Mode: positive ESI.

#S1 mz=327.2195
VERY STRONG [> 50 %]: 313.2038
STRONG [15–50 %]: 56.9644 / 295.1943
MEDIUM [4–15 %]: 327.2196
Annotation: Not annotated. tR 14.1 min.

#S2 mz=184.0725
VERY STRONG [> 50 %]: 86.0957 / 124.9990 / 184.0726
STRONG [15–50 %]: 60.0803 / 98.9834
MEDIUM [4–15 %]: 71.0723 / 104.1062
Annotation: Composition C5H15NO4P+; not identified further. May be an in-source fragment. tR 14.1 min.
Annotated peaks: 184.0726 C5H15NO4P+ precursor; 124.9990 C2H6O4P+; 104.1062 C5H14NO+; 98.9834 H4O4P+; 86.0957 C5H12N+; 60.0803 C3H10N+

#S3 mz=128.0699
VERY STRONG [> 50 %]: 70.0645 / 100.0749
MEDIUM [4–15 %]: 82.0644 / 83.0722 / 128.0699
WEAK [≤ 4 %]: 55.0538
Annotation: Composition C6H10NO2+; not identified further. tR 14.1 min.
Ranked candidates for C6H9NO2 [M+H]+: 5,6,7,7a-tetrahydro-3H-pyrrolo[1,2-c][1,3]oxazol-1-one, O=C1OCN2CCCC12: 21%; other: 79%
Annotated peaks: 128.0699 C6H10NO2+ precursor; 100.0749 C5H10NO+; 82.0644 C5H8N+; 70.0645 C4H8N+

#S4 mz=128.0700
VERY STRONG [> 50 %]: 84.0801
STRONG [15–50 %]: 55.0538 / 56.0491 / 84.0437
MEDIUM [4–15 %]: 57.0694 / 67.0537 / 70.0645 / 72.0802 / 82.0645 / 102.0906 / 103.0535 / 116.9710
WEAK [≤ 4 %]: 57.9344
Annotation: Composition C6H10NO2+; not identified further. tR 14.1 min.
Annotated peaks: 84.0801 C5H10N+; 84.0437 C4H6NO+; 82.0645 C5H8N+; 72.0802 C4H10N+; 70.0645 C4H8N+; 67.0537 C5H7+; 57.0694 C4H9+; 56.0491 C3H6N+; 55.0538 C4H7+

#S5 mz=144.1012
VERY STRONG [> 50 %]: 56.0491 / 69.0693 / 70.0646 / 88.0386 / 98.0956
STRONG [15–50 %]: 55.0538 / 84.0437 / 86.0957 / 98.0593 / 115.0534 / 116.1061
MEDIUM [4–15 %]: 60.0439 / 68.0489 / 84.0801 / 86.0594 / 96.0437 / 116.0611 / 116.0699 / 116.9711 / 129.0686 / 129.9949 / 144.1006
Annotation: Composition C7H14NO2+; not identified further. May be an in-source fragment. tR 14.1 min.
Annotated peaks: 144.1006 C7H14NO2+ precursor; 116.1061 C6H14NO+; 116.0699 C5H10NO2+; 98.0956 C6H12N+; 98.0593 C5H8NO+; 96.0437 C5H6NO+; 88.0386 C3H6NO2+; 86.0957 C5H12N+; 86.0594 C4H8NO+; 84.0801 C5H10N+; 84.0437 C4H6NO+; 70.0646 C4H8N+; 69.0693 C5H9+; 68.0489 C4H6N+; 60.0439 C2H6NO+; 56.0491 C3H6N+; 55.0538 C4H7+

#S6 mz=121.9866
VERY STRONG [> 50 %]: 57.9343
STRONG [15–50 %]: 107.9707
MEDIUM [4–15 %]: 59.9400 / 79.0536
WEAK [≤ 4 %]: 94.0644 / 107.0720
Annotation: Unknown. tR 14.1 min.

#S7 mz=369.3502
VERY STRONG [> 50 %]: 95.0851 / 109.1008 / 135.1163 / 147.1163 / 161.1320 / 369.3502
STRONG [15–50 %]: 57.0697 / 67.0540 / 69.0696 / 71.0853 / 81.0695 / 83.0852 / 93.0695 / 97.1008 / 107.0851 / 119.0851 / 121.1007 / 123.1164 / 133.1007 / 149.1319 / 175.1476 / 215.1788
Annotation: Composition C27H45+; not identified further. tR 14.1 min.
Ranked candidates: Cholestan-3-One, CC(C)CCCC(C)C1CCC2C3CCC4CC(=O)CCC4(C)C3CCC12C as [M+H-H2O]+: 18%; 5-beta-cholestan-3-beta,6-beta-diol, CC(C)CCCC(C)C1CCC2C3CC(O)C4CC(O)CCC4(C)C3CCC12C as [M+H-2H2O]+: 7%; 5beta-cholestane-3alpha,7alpha-diol, CC(C)CCCC(C)C1CCC2C3C(O)CC4CC(O)CCC4(C)C3CCC12C as [M+H-2H2O]+: 6%; 5alpha-Hydroxycholesterol, CC(C)CCCC(C)C1CCC2C3CCC4(O)CC(O)CCC4(C)C3CCC12C as [M+H-2H2O]+: 6%; CC(C)CCCC(C)C1CCC2C3CCC4CC(O)CC(O)C4(C)C3CCC12C as [M+H-2H2O]+: 5%; other: 58%
Annotated peaks: 369.3502 C27H45+ precursor; 215.1788 C16H23+; 175.1476 C13H19+; 161.1320 C12H17+; 149.1319 C11H17+; 147.1163 C11H15+; 135.1163 C10H15+; 133.1007 C10H13+; 123.1164 C9H15+; 121.1007 C9H13+; 119.0851 C9H11+; 109.1008 C8H13+; 107.0851 C8H11+; 97.1008 C7H13+; 95.0851 C7H11+; 93.0695 C7H9+; 83.0852 C6H11+; 81.0695 C6H9+; 71.0853 C5H11+; 69.0696 C5H9+; 67.0540 C5H7+; 57.0697 C4H9+

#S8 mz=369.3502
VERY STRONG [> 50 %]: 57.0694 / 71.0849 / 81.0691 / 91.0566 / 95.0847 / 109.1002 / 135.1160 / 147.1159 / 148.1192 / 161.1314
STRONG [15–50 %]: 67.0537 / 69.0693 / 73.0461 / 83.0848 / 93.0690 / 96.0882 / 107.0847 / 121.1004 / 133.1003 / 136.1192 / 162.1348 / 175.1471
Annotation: Composition C27H45+; not identified further. tR 14.1 min.
Annotated peaks: 175.1471 C13H19+; 161.1314 C12H17+; 147.1159 C11H15+; 135.1160 C10H15+; 133.1003 C10H13+; 121.1004 C9H13+; 109.1002 C8H13+; 107.0847 C8H11+; 95.0847 C7H11+; 93.0690 C7H9+; 83.0848 C6H11+; 81.0691 C6H9+; 71.0849 C5H11+; 69.0693 C5H9+; 67.0537 C5H7+; 57.0694 C4H9+

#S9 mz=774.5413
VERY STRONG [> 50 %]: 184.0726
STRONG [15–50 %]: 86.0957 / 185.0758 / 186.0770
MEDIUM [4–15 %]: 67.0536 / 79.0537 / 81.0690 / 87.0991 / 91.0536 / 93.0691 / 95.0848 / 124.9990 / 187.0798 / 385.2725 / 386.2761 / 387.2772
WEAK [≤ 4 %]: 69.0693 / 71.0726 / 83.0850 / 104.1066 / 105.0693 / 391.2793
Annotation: Composition C45H77NO7P+; not identified further. tR 14.2 min.
Annotated peaks: 184.0726 C5H15NO4P+; 124.9990 C2H6O4P+; 95.0848 C7H11+; 93.0691 C7H9+; 91.0536 C7H7+; 86.0957 C5H12N+; 81.0690 C6H9+; 79.0537 C6H7+; 67.0536 C5H7+

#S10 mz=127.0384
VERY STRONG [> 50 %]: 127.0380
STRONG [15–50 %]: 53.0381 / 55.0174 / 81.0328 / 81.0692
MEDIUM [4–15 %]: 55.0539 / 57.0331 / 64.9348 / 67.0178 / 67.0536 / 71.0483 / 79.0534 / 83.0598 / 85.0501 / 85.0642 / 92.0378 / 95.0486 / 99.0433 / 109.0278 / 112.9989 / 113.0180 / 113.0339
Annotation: Composition C6H7O3+; not identified further. tR 14.2 min.
Annotated peaks: 127.0380 C6H7O3+ precursor; 109.0278 C6H5O2+; 99.0433 C5H7O2+; 81.0328 C5H5O+; 71.0483 C4H7O+; 67.0178 C4H3O+; 57.0331 C3H5O+; 55.0539 C4H7+; 55.0174 C3H3O+; 53.0381 C4H5+

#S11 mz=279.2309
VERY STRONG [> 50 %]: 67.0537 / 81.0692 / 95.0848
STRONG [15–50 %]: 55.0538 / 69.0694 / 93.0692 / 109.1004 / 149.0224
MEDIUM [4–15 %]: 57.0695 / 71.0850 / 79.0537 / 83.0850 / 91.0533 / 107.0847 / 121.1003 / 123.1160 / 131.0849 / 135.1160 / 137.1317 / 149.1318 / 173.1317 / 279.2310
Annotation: Composition C18H31O2+; not identified further. tR 14.2 min.
Annotated peaks: 279.2310 C18H31O2+ precursor; 149.1318 C11H17+; 137.1317 C10H17+; 135.1160 C10H15+; 131.0849 C10H11+; 123.1160 C9H15+; 121.1003 C9H13+; 109.1004 C8H13+; 107.0847 C8H11+; 95.0848 C7H11+; 93.0692 C7H9+; 91.0533 C7H7+; 83.0850 C6H11+; 81.0692 C6H9+; 79.0537 C6H7+; 71.0850 C5H11+; 69.0694 C5H9+; 67.0537 C5H7+; 57.0695 C4H9+; 55.0538 C4H7+

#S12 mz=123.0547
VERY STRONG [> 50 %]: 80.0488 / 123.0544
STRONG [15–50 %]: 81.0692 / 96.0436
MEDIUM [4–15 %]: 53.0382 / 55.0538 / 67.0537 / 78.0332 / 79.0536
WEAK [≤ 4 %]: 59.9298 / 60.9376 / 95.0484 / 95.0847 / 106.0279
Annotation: Nicotinamide, NC(=O)c1cccnc1; C6H6N2O, [M+H]+. No standard was run. Likely class: Pyridines and derivatives. tR 14.2 min.
Ranked candidates for C6H6N2O [M+H]+: Nicotinamide, NC(=O)c1cccnc1: 96%; other: 4%
Annotated peaks: 123.0544 C6H7N2O+ precursor; 96.0436 C5H6NO+; 80.0488 C5H6N+; 78.0332 C5H4N+; 67.0537 C5H7+; 55.0538 C4H7+; 53.0382 C4H5+

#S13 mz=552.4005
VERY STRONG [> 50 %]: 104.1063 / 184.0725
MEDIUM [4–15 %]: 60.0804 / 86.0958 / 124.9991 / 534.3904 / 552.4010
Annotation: lysophosphatidylcholine; LPC 20:0; C28H58NO7P; [M+H]+. tR 14.2 min.
Annotated peaks: 552.4010 C28H59NO7P+ precursor; 184.0725 C5H15NO4P+; 124.9991 C2H6O4P+; 104.1063 C5H14NO+; 86.0958 C5H12N+; 60.0804 C3H10N+

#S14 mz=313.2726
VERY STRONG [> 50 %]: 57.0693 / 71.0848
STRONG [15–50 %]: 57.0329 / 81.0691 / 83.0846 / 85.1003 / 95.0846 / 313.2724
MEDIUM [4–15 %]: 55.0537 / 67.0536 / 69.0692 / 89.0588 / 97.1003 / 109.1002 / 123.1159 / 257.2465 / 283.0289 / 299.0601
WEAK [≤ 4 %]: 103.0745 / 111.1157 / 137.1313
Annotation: Composition C19H37O3+; not identified further. May be an in-source fragment. tR 14.2 min.
Annotated peaks: 313.2724 C19H37O3+ precursor; 257.2465 C16H33O2+; 123.1159 C9H15+; 109.1002 C8H13+; 97.1003 C7H13+; 95.0846 C7H11+; 85.1003 C6H13+; 83.0846 C6H11+; 81.0691 C6H9+; 71.0848 C5H11+; 69.0692 C5H9+; 67.0536 C5H7+; 57.0693 C4H9+; 57.0329 C3H5O+; 55.0537 C4H7+

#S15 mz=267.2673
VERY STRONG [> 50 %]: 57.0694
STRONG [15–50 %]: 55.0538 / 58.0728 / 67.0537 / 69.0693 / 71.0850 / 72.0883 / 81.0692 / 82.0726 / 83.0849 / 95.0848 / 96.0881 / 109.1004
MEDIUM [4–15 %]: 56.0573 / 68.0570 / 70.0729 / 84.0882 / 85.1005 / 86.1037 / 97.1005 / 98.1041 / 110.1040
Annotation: Composition C18H35O+; not identified further. Likely class: Fatty Acyls. tR 14.2 min.
Annotated peaks: 109.1004 C8H13+; 97.1005 C7H13+; 95.0848 C7H11+; 85.1005 C6H13+; 83.0849 C6H11+; 81.0692 C6H9+; 71.0850 C5H11+; 69.0693 C5H9+; 67.0537 C5H7+; 57.0694 C4H9+; 55.0538 C4H7+

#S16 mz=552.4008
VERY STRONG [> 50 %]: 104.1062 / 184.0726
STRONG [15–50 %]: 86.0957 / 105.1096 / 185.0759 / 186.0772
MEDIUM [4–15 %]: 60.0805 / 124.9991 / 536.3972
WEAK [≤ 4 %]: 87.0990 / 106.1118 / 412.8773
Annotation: Level 3: LPC 20:0 | C28H58NO7P | [M+H]+. tR 14.2 min.
Annotated peaks: 184.0726 C5H15NO4P+; 124.9991 C2H6O4P+; 104.1062 C5H14NO+; 86.0957 C5H12N+; 60.0805 C3H10N+

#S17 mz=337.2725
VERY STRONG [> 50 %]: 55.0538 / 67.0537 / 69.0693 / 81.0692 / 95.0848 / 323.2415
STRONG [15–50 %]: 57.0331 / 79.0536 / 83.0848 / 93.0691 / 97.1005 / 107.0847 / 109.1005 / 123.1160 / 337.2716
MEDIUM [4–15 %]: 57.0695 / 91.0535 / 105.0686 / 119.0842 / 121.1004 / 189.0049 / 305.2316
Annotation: Composition C21H37O3+; not identified further. May be an in-source fragment. tR 14.2 min.
Annotated peaks: 337.2716 C21H37O3+ precursor; 123.1160 C9H15+; 121.1004 C9H13+; 119.0842 C9H11+; 109.1005 C8H13+; 107.0847 C8H11+; 105.0686 C8H9+; 97.1005 C7H13+; 95.0848 C7H11+; 93.0691 C7H9+; 91.0535 C7H7+; 83.0848 C6H11+; 81.0692 C6H9+; 79.0536 C6H7+; 69.0693 C5H9+; 67.0537 C5H7+; 57.0695 C4H9+; 57.0331 C3H5O+; 55.0538 C4H7+

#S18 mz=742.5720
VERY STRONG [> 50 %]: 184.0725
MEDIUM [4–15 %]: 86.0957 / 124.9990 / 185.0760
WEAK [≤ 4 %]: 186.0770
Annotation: ether phosphatidylcholine; PC O-34:3; C42H80NO7P; [M+H]+. tR 14.3 min.
Annotated peaks: 184.0725 C5H15NO4P+; 124.9990 C2H6O4P+; 86.0957 C5H12N+

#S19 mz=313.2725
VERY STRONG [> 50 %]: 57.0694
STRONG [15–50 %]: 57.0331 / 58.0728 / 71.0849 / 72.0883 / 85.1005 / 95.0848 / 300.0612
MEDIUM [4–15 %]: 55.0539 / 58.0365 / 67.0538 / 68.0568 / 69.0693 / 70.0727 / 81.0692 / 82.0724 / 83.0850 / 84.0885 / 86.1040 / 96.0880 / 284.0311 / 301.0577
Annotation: Composition C19H37O3+; not identified further. May be an in-source fragment. tR 14.3 min.
Annotated peaks: 95.0848 C7H11+; 85.1005 C6H13+; 83.0850 C6H11+; 81.0692 C6H9+; 71.0849 C5H11+; 69.0693 C5H9+; 67.0538 C5H7+; 57.0694 C4H9+; 57.0331 C3H5O+; 55.0539 C4H7+

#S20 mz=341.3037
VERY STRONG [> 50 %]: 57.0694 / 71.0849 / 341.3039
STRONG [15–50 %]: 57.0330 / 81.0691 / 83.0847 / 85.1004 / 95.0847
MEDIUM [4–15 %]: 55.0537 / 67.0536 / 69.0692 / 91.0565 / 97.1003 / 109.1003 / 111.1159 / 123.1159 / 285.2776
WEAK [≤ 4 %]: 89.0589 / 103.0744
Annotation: Composition C21H41O3+; not identified further. Likely class: Glycerolipids. May be an in-source fragment. tR 14.3 min.
Annotated peaks: 341.3039 C21H41O3+ precursor; 285.2776 C18H37O2+; 123.1159 C9H15+; 111.1159 C8H15+; 109.1003 C8H13+; 97.1003 C7H13+; 95.0847 C7H11+; 85.1004 C6H13+; 83.0847 C6H11+; 81.0691 C6H9+; 71.0849 C5H11+; 69.0692 C5H9+; 67.0536 C5H7+; 57.0694 C4H9+; 57.0330 C3H5O+; 55.0537 C4H7+

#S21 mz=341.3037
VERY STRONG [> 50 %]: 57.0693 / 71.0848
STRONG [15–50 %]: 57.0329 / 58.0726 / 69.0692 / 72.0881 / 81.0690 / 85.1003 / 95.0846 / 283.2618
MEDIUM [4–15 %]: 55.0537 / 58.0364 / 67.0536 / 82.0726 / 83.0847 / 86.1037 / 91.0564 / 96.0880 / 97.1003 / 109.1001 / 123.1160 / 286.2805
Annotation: Composition C21H41O3+; not identified further. May be an in-source fragment. tR 14.3 min.
Annotated peaks: 283.2618 C18H35O2+; 123.1160 C9H15+; 109.1001 C8H13+; 97.1003 C7H13+; 95.0846 C7H11+; 85.1003 C6H13+; 83.0847 C6H11+; 81.0690 C6H9+; 71.0848 C5H11+; 69.0692 C5H9+; 67.0536 C5H7+; 57.0693 C4H9+; 57.0329 C3H5O+; 55.0537 C4H7+

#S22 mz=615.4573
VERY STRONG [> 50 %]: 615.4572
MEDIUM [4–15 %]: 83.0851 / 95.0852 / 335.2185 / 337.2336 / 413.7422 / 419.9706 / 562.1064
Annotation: Composition C36H64NaO6+; not identified further. tR 14.3 min.
Annotated peaks: 615.4572 C36H64NaO6+ precursor; 337.2336 C18H34NaO4+; 335.2185 C20H31O4+; 95.0852 C7H11+; 83.0851 C6H11+

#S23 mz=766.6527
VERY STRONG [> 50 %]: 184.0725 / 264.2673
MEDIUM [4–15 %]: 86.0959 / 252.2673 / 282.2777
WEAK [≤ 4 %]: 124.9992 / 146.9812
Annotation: Unknown. tR 14.3 min.

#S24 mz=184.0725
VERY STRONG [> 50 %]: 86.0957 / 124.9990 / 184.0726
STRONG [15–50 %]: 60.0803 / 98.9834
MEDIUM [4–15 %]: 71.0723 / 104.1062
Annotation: Composition C5H15NO4P+; not identified further. May be an in-source fragment. tR 14.3 min.
Annotated peaks: 184.0726 C5H15NO4P+ precursor; 124.9990 C2H6O4P+; 104.1062 C5H14NO+; 98.9834 H4O4P+; 86.0957 C5H12N+; 60.0803 C3H10N+

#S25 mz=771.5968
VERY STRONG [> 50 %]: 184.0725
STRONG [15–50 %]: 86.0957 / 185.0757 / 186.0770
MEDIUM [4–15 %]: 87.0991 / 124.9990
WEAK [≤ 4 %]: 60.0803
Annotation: Unknown. tR 14.3 min.

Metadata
Sample origin: Homo sapiens
Mass spectrometer: Orbitrap Fusion Lumos
Method: C18 HSS T3, positive mode
Extract: cold ethanol protein precipitation
Material: plasma (NIST RM 8231 suite)
Group: suite 3 material B
Title: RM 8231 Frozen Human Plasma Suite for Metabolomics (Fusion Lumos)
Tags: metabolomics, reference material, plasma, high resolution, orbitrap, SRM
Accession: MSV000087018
